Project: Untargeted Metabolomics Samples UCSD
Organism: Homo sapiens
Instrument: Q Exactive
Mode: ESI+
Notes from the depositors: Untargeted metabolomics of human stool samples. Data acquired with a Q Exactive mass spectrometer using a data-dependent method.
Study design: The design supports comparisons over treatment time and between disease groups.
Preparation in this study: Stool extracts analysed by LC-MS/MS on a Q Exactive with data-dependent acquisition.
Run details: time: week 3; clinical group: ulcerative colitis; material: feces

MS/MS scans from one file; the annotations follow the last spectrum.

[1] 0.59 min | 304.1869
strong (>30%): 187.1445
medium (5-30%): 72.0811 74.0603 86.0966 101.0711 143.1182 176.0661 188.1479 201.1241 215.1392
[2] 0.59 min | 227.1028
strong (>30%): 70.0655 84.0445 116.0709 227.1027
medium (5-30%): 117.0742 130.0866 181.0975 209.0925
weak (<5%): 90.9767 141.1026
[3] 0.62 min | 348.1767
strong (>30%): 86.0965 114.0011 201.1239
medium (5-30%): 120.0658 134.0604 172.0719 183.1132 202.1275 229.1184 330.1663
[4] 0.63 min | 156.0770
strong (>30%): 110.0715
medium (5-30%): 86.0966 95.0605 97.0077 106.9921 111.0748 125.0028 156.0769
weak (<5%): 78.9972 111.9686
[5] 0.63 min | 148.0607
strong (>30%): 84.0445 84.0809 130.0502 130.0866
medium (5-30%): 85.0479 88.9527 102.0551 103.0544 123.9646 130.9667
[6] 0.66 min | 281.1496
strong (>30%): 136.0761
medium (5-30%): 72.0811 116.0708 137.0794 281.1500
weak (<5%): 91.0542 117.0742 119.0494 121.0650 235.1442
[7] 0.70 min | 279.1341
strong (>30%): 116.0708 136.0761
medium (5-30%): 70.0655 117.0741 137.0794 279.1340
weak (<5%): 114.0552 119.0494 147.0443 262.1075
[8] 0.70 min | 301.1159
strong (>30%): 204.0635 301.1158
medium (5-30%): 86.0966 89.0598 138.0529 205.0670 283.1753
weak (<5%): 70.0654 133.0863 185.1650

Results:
1 (304.1869): Likely formula C13H25N3O5 ([M+H]+, ion C13H26N3O5+).
Peak formulas, by exact mass: 72.0811 C4H10N+ | 74.0603 C3H8NO+ | 86.0966 C5H12N+ | 101.0711 C4H9N2O+ | 143.1182 C7H15N2O+ | 176.0661 C5H10N3O4+ | 187.1445 C9H19N2O2+ | 201.1241 C9H17N2O3+ | 215.1392 C10H19N2O3+
Possible structures for C13H25N3O5 [M+H]+ (probability): 0.29 Thr-Leu-Ala, CC(C)CC(NC(=O)C(N)C(C)O)C(=O)NC(C)C(=O)O | 0.12 Thr-Ile-Ala, CCC(C)C(NC(=O)C(N)C(C)O)C(=O)NC(C)C(=O)O | 0.59 something else
2 (227.1028): Neutral formula C10H14N2O4 ([M+H]+); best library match PyroGlu-Pro, SMILES O=C1CCC(C(=O)N2CCCC2C(=O)O)N1. Regioisomers cannot be ruled out by MS2.
Peak formulas, by exact mass: 70.0655 C4H8N+ pyrrolinium (proline/pyrrolidine immonium) | 84.0445 C4H6NO+ from *C1CCC(=O)N1 | 116.0709 C5H10NO2+ | 181.0975 C9H13N2O2+ | 209.0925 C10H13N2O3+ | 227.1027 C10H15N2O4+ (precursor)
3 (348.1767): Likely formula C14H25N3O7 ([M+H]+, ion C14H26N3O7+). Confidence 0.99.
Peak formulas, by exact mass: 86.0965 C5H12N+ | 120.0658 C4H10NO3+ | 134.0604 C8H8NO+ | 172.0719 C6H10N3O3+ | 183.1132 C9H15N2O2+ | 201.1239 C9H17N2O3+ | 229.1184 C10H17N2O4+ | 330.1663 C14H24N3O6+
Possible structures for C14H25N3O7 [M+H]+ (probability): 0.11 Asp-Leu-Thr, CC(C)CC(NC(=O)C(N)CC(=O)O)C(=O)NC(C(=O)O)C(C)O | 0.04 Asp-Ile-Thr, CCC(C)C(NC(=O)C(N)CC(=O)O)C(=O)NC(C(=O)O)C(C)O | 0.85 something else
4 (156.0770): Best structure, with high confidence: histidine, NC(Cc1c[nH]cn1)C(=O)O (C6H9N3O2, [M+H]+). Class: Carboxylic acids and derivatives.
Peak formulas, by exact mass: 95.0605 C5H7N2+ | 110.0715 C5H8N3+ histidine immonium | 156.0769 C6H10N3O2+ (precursor)
Possible structures for C6H9N3O2 [M+H]+ (probability): 0.94 histidine, NC(Cc1c[nH]cn1)C(=O)O | 0.06 something else
5 (148.0607): Best structure, with high confidence: glutamic acid, NC(CCC(=O)O)C(=O)O (C5H9NO4, [M+H]+). Confidence 0.94.
Peak formulas, by exact mass: 84.0445 C4H6NO+ | 102.0551 C4H8NO2+ | 130.0502 C5H8NO3+
Possible structures for C5H9NO4 [M+H]+ (probability): 0.94 glutamic acid, NC(CCC(=O)O)C(=O)O | 0.06 something else
6 (281.1496): Tyrosyl-Valine, C14H20N2O4, [M+H]+, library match (level 2). SMILES CC(C)C(NC(=O)C(N)Cc1ccc(O)cc1)C(=O)O.
Peak formulas, by exact mass: 72.0811 C4H10N+ valine immonium | 91.0542 C7H7+ benzyl/tropylium | 116.0708 C5H10NO2+ from *NC(C(=O)O)C(C)C | 119.0494 C8H7O+ | 121.0650 C8H9O+ | 136.0761 C8H10NO+ tyrosine immonium | 235.1442 C13H19N2O2+ | 281.1500 C14H21N2O4+ (precursor)
7 (279.1341): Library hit: tyrosyl-proline; C14H18N2O4; [M+H]+; NC(Cc1ccc(O)cc1)C(=O)N1CCCC1C(=O)O.
Peak formulas, by exact mass: 70.0655 C4H8N+ pyrrolinium (proline/pyrrolidine immonium) | 114.0552 C5H8NO2+ from *N1CCCC1C(=O)O | 116.0708 C5H10NO2+ from *N1CCCC1C(=O)O | 119.0494 C8H7O+ | 136.0761 C8H10NO+ tyrosine immonium | 147.0443 C9H7O2+ | 262.1075 C14H16NO4+ | 279.1340 C14H19N2O4+ (precursor)
8 (301.1159): Likely formula C14H18N2O4 ([M+Na]+, ion C14H18N2NaO4+). Confidence 0.97.
Peak formulas, by exact mass: 70.0654 C4H8N+ | 86.0966 C5H12N+ | 138.0529 C5H9NNaO2+ | 204.0635 C9H11NNaO3+ | 301.1158 C14H18N2NaO4+ (precursor)
Possible structures for C14H18N2O4 [M+Na]+ (probability): 0.21 prolyltyrosine, O=C(O)C(Cc1ccc(O)cc1)NC(=O)C1CCCN1 | 0.05 tyrosyl-proline, NC(Cc1ccc(O)cc1)C(=O)N1CCCC1C(=O)O | 0.74 something else
